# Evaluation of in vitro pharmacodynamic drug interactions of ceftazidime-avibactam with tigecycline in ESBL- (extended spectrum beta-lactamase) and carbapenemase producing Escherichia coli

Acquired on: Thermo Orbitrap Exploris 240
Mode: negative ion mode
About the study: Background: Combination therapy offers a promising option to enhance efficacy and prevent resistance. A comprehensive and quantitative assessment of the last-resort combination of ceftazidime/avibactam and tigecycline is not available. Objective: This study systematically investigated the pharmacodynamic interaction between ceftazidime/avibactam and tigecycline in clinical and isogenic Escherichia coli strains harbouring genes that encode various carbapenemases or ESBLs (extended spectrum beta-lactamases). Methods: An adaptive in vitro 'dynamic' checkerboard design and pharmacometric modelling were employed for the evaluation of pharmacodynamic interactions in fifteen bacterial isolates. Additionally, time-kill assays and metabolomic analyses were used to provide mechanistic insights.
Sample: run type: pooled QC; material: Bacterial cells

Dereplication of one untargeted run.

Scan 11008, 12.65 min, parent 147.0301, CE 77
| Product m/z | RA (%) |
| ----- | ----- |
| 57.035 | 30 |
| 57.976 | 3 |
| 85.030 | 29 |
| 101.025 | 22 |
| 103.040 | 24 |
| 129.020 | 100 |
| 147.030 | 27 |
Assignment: [M-H]- of 2-Hydroxyglutaric acid (C5H8O5); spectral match. O=C(O)CCC(O)C(=O)O Could also be 3-Hydroxyglutaric acid (O=C(O)CC(O)CC(=O)O). Belongs to Hydroxy acids and derivatives.

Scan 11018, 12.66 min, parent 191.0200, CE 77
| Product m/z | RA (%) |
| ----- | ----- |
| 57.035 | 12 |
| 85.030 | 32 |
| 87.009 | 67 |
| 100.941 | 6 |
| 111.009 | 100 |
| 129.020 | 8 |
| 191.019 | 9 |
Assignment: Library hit: Citric acid; C6H8O7; [M-H]-; O=C(O)CC(O)(CC(=O)O)C(=O)O. (Organic acids and derivatives / Carboxylic acids and derivatives)

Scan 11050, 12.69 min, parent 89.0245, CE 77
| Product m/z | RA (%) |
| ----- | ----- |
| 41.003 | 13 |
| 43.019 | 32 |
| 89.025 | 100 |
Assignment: The ion is C3H5O3-. Confidence 1.00.

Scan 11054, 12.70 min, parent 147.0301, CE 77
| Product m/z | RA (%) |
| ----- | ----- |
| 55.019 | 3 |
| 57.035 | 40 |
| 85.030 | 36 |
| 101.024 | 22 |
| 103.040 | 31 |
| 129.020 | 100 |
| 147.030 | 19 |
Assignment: 2-Hydroxyglutaric acid, C5H8O5, [M-H]-, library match (level 2). SMILES O=C(O)CCC(O)C(=O)O Alternative with the same formula: 3-Hydroxyglutaric acid (O=C(O)CC(O)CC(=O)O). (Organic acids and derivatives > Hydroxy acids and derivatives)

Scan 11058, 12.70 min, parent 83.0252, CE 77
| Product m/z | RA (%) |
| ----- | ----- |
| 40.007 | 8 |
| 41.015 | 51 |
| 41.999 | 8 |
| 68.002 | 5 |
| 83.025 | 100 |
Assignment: Ion C3H3N2O-, likely [M-H]- of C3H4N2O; structure open. Confidence 0.98.
Ranked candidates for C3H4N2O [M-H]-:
N-cyanoacetamide, CC(=O)NC#N, p=43%
other, p=57%

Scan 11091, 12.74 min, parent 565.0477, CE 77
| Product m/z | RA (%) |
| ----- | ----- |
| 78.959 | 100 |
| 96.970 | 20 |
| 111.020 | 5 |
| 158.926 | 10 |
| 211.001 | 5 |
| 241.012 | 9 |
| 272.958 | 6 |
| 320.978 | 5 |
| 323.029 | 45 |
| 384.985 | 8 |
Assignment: Level 2: Uridine diphosphate glucose | C15H24N2O17P2 | [M-H]- | O=c1ccn(C2OC(COP(=O)(O)OP(=O)(O)OC3OC(CO)C(O)C(O)C3O)C(O)C2O)c(=O)[nH]1 No standard was run, so an isomer is possible. Belongs to Nucleosides, nucleotides, and analogues / Pyrimidine nucleotides.

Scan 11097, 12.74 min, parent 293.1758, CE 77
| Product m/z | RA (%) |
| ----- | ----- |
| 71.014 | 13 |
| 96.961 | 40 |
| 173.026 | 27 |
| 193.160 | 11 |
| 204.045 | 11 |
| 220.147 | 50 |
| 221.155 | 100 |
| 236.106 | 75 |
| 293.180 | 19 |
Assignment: The ion is C17H25O4-. Likely class: Prenol lipids. Confidence 1.00.

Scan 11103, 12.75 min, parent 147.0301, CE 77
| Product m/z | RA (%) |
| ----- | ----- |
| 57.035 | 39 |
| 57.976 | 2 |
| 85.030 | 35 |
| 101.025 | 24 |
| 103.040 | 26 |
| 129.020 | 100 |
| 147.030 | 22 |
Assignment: Neutral formula C5H8O5 ([M-H]-); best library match 2-Hydroxyglutaric acid, SMILES O=C(O)CCC(O)C(=O)O. The spectrum does not separate it from 3-Hydroxyglutaric acid (O=C(O)CC(O)CC(=O)O). (Organic acids and derivatives / Hydroxy acids and derivatives)

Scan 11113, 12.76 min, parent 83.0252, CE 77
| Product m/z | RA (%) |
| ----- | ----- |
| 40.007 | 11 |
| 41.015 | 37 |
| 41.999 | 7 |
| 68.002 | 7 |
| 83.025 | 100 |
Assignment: Ion C3H3N2O-, likely [M-H]- of C3H4N2O; structure open. Confidence 0.98.
Ranked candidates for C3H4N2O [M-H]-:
N-cyanoacetamide, CC(=O)NC#N, p=43%
other, p=57%

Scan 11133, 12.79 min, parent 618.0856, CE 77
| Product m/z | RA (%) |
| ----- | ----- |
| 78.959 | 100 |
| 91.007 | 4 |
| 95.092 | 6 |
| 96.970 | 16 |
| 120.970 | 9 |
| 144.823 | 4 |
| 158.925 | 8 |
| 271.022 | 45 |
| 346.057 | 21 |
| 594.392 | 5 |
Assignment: The ion is C17H26N5O16P2-. Likely class: Purine nucleotides. Confidence 1.00.

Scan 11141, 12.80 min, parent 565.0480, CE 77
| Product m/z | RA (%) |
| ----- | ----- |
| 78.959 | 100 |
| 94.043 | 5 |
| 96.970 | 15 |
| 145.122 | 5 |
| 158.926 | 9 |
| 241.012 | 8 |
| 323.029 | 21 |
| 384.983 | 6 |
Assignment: C15H24N2O17P2, seen as [M-H]-. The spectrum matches Uridine diphosphate glucose, O1C(CO)C(O)C(O)C(O)C1OP(=O)(O)OP(=O)(O)OCC1OC(n2ccc(=O)[nH]c2=O)C(O)C1O (MSI level 2). A positional isomer or stereoisomer could give the same spectrum. Belongs to Pyrimidine nucleotides.

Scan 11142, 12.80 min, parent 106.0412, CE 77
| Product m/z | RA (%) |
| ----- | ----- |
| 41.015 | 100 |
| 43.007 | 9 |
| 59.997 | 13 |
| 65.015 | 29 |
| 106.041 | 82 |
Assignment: Ion C5H4N3-, likely [M-H]- of C5H5N3; structure open. Confidence 0.94.

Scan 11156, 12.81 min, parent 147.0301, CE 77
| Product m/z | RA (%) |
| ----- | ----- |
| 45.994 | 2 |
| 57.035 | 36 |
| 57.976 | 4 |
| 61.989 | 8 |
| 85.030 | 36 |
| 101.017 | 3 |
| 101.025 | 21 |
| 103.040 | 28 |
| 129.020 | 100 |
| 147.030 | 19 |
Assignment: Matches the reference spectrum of 2-Hydroxyglutaric acid. Formula C5H8O5, ion [M-H]-, structure OC(=O)C(O)CCC(=O)O. Ambiguous: 3-Hydroxyglutaric acid (O=C(O)CC(O)CC(=O)O) fits too. Compound class: Organic acids and derivatives / Hydroxy acids and derivatives.

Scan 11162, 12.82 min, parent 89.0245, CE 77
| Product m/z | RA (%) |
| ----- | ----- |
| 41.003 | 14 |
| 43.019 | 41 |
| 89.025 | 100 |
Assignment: The ion is C3H5O3-. Confidence 1.00.

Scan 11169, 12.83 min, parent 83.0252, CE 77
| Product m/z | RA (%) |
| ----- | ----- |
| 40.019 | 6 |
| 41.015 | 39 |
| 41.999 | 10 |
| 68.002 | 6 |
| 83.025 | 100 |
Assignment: Ion C3H3N2O-, likely [M-H]- of C3H4N2O; structure open. Confidence 0.98.
Ranked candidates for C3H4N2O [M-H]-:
N-cyanoacetamide, CC(=O)NC#N, p=31%
other, p=69%

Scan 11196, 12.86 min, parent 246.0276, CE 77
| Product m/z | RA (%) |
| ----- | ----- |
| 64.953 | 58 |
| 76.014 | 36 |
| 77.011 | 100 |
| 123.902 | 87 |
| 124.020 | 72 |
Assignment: Unknown.

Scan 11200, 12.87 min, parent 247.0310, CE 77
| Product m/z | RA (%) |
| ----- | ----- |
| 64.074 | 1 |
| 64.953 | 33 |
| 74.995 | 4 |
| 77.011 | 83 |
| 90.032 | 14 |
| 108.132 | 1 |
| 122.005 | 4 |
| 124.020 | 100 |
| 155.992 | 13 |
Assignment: No annotation.

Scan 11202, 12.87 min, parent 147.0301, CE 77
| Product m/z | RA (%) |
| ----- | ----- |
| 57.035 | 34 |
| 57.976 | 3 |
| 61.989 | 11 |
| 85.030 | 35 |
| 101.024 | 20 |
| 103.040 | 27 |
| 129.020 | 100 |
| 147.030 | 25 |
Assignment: Level 2: 2-Hydroxyglutaric acid | C5H8O5 | [M-H]- | O=C(O)CCC(O)C(=O)O The isomer 3-Hydroxyglutaric acid (O=C(O)CC(O)CC(=O)O) fits about as well. Compound class: Organic acids and derivatives > Hydroxy acids and derivatives.

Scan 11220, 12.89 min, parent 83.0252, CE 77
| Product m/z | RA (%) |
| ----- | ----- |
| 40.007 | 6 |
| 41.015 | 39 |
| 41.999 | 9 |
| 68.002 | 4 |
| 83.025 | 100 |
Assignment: Ion C3H3N2O-, likely [M-H]- of C3H4N2O; structure open. Confidence 0.98.
Ranked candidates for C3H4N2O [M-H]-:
N-cyanoacetamide, CC(=O)NC#N, p=43%
other, p=57%

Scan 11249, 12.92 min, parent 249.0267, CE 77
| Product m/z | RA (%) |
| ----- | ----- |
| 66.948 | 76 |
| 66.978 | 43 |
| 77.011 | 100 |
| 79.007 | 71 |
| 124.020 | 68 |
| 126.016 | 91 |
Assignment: No confident match or formula.
